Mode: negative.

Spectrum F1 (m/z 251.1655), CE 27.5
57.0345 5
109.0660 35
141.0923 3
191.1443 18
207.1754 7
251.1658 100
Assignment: The ion is C15H23O3-. Estimated probability 1.00.
Peak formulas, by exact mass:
251.1658 precursor
207.1754 C14H23O- (CO2 lost)
191.1443 C13H19O- (C2H4O2 lost)
141.0923 C8H13O2-
109.0660 C7H9O-
57.0345 C3H5O-

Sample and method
Organism listed for the study: Leonurus japonicus
MS platform: Q Exactive
Dataset: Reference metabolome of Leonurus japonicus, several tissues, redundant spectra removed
